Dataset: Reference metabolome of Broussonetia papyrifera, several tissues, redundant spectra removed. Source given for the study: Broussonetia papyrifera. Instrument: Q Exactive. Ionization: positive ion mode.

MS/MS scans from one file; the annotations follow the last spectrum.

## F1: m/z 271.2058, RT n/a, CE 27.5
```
    95.0861, 100 (C7H11+)
    121.1015, 96 (C9H13+)
    131.0858, 94 (C10H11+)
    119.0858, 76 (C9H11+)
    149.0963, 64 (C10H13O+)
    105.0703, 64 (C8H9+)
    107.0860, 63 (C8H11+)
    123.1171, 53 (C9H15+)
    93.0705, 50 (C7H9+)
    133.1015, 49 (C10H13+)
    81.0707, 46 (C6H9+)
    271.2078, 45 (precursor)
    91.0548, 38 (C7H7+)
    145.1012, 36 (C11H13+)
    147.1170, 36 (C11H15+)
    67.0551, 35 (C5H7+)
    109.1017, 34 (C8H13+)
    159.1172, 33 (C12H15+)
    157.1014, 28 (C12H13+)
    69.0707, 28 (C5H9+)
    175.1482, 25 (C13H19+ (loss of C6H8O))
    197.1328, 23 (C15H17+ (loss of C4H10O))
```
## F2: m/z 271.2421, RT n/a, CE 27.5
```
    271.2422, 100 (precursor)
    81.0706, 27 (C6H9+)
    147.1169, 26 (C11H15+)
    95.0862, 24 (C7H11+)
    109.1016, 23 (C8H13+)
    119.0860, 22 (C9H11+)
    107.0860, 20 (C8H11+)
    69.0707, 19 (C5H9+)
    215.1797, 17 (C16H23+ (loss of C4H8))
    105.0704, 17 (C8H9+)
    161.1326, 17 (C12H17+)
    201.1641, 15 (C15H21+ (loss of C5H10))
    159.1170, 15 (C12H15+)
    133.1015, 15 (C10H13+)
    121.1015, 15 (C9H13+)
    123.1172, 14 (C9H15+)
    93.0705, 13 (C7H9+)
    67.0550, 12 (C5H7+)
    175.1484, 12 (C13H19+ (loss of C7H12))
    135.1170, 12 (C10H15+)
    149.1327, 12 (C11H17+)
    189.1639, 12 (C14H21+ (loss of C6H10))
```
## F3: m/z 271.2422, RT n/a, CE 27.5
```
    271.2421, 100 (precursor)
    81.0706, 36 (C6H9+)
    95.0860, 28 (C7H11+)
    109.1016, 26 (C8H13+)
    107.0860, 25 (C8H11+)
    147.1169, 25 (C11H15+)
    119.0859, 24 (C9H11+)
    69.0707, 20 (C5H9+)
    159.1168, 20 (C12H15+)
    105.0703, 19 (C8H9+)
    133.1012, 19 (C10H13+)
    215.1795, 18 (C16H23+ (loss of C4H8))
    121.1015, 18 (C9H13+)
    201.1639, 16 (C15H21+ (loss of C5H10))
    93.0705, 16 (C7H9+)
    145.1013, 16 (C11H13+)
    161.1327, 16 (C12H17+)
    67.0551, 16 (C5H7+)
    123.1172, 14 (C9H15+)
    149.1327, 14 (C11H17+)
    159.0807, 13
    175.1483, 13 (C13H19+ (loss of C7H12))
```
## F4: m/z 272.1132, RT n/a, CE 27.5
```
    110.0605, 100 (C6H8NO+)
    92.0501, 57 (C6H6N+)
    272.1132, 36 (precursor)
    98.9758, 14
    85.0291, 12 (C4H5O2+)
    56.9657, 9
    94.0657, 8 (C6H8N+)
    69.0343, 5 (C4H5O+)
    65.0395, 5 (C5H5+)
    93.0580, 4
    97.0290, 4 (C5H5O2+)
    158.9968, 4
    116.9863, 4
    191.0392, 4
    70.0660, 3
    152.0705, 3
    249.0848, 3
    254.1044, 3
    127.0396, 3
    143.0020, 3
    182.0333, 3
    57.0344, 3
```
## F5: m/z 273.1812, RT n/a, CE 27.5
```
    273.1811, 100 (precursor)
    81.0454, 35 (C4H5N2+)
    125.0712, 35 (C6H9N2O+)
    143.0817, 34 (C6H11N2O2+)
    241.1550, 28 (C12H21N2O3+ (loss of CH4O))
    95.0610, 24 (C5H7N2+)
    81.0706, 11 (C6H9+)
    223.1444, 6 (C12H19N2O2+ (loss of CH6O2))
    98.9760, 6
    61.0293, 5 (C2H5O2+)
    84.0816, 4 (C5H10N+)
    56.9658, 4
    71.0501, 4 (C4H7O+)
    163.1235, 4 (C10H15N2+)
    86.0972, 3 (C5H12N+)
    70.0658, 3 (C4H8N+)
    116.9862, 3
    147.0441, 3 (C9H7O2+)
    72.0815, 2 (C4H10N+)
    69.0342, 2 (C4H5O+)
    193.1334, 2 (C11H17N2O+ (loss of C2H8O3))
    79.0550, 2 (C6H7+)
```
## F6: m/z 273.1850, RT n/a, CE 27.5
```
    273.1850, 100 (precursor)
    255.1745, 50 (C18H23O+ (loss of H2O))
    153.0184, 39
    197.1327, 30 (C15H17+ (loss of C3H8O2))
    213.1640, 23 (C16H21+ (loss of C2H4O2))
    157.1014, 23 (C12H13+)
    171.1168, 22 (C13H15+)
    105.0704, 21 (C8H9+)
    145.1012, 19 (C11H13+)
    119.0859, 19 (C9H11+)
    147.0443, 18 (C9H7O2+)
    109.0652, 18 (C7H9O+)
    143.0857, 16 (C11H11+)
    211.1484, 15 (C16H19+ (loss of C2H6O2))
    169.1010, 15 (C13H13+)
    121.1015, 14 (C9H13+)
    173.0964, 14 (C12H13O+)
    107.0861, 14 (C8H11+)
    93.0705, 13 (C7H9+)
    91.0548, 13 (C7H7+)
    131.0857, 13 (C10H11+)
    156.0934, 12 (C12H12+•)
```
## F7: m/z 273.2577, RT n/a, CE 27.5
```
    273.2578, 100 (precursor)
    81.0706, 69 (C6H9+)
    95.0861, 64 (C7H11+)
    107.0860, 49 (C8H11+)
    109.1016, 48 (C8H13+)
    149.1327, 45 (C11H17+)
    121.1015, 45 (C9H13+)
    123.1172, 39 (C9H15+)
    69.0707, 33 (C5H9+)
    93.0705, 32 (C7H9+)
    217.1954, 31 (C16H25+ (loss of C4H8))
    163.1483, 27 (C12H19+)
    161.1327, 27 (C12H17+)
    135.1170, 24 (C10H15+)
    105.0704, 23 (C8H9+)
    67.0551, 22 (C5H7+)
    119.0860, 22 (C9H11+)
    189.1638, 21 (C14H21+ (loss of C6H12))
    147.1170, 16 (C11H15+)
    203.1796, 16 (C15H23+ (loss of C5H10))
    177.1639, 15 (C13H21+ (loss of C7H12))
    133.1013, 14 (C10H13+)
```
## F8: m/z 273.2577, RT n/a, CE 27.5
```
    273.2579, 100 (precursor)
    81.0706, 92 (C6H9+)
    95.0861, 77 (C7H11+)
    109.1016, 60 (C8H13+)
    107.0861, 58 (C8H11+)
    121.1014, 50 (C9H13+)
    149.1327, 48 (C11H17+)
    123.1171, 47 (C9H15+)
    93.0705, 38 (C7H9+)
    69.0707, 37 (C5H9+)
    135.1168, 30 (C10H15+)
    217.1954, 30 (C16H25+ (loss of C4H8))
    161.1327, 26 (C12H17+)
    163.1484, 26 (C12H19+)
    119.0857, 24 (C9H11+)
    105.0703, 23 (C8H9+)
    67.0551, 23 (C5H7+)
    189.1642, 22 (C14H21+ (loss of C6H12))
    203.1800, 17 (C15H23+ (loss of C5H10))
    147.1169, 17 (C11H15+)
    133.1014, 16 (C10H13+)
    83.0863, 15 (C6H11+)
```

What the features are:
F1 (271.2058): The ion is C19H27O+.
F2 (271.2421): The ion is C20H31+. Estimated probability 1.00.
F3 (271.2422): The ion is C20H31+.
F4 (272.1132): C12H18NO6+; most likely C12H17NO6 as [M+H]+. No structure assigned. Estimated probability 0.95.
F5 (273.1812): C13H25N2O4+; most likely C13H24N2O4 as [M+H]+. No structure assigned. Estimated probability 0.84.
F6 (273.1850): The ion is C18H25O2+. Estimated probability 0.99.
F7 (273.2577): The ion is C20H33+.
F8 (273.2577): The ion is C20H33+.
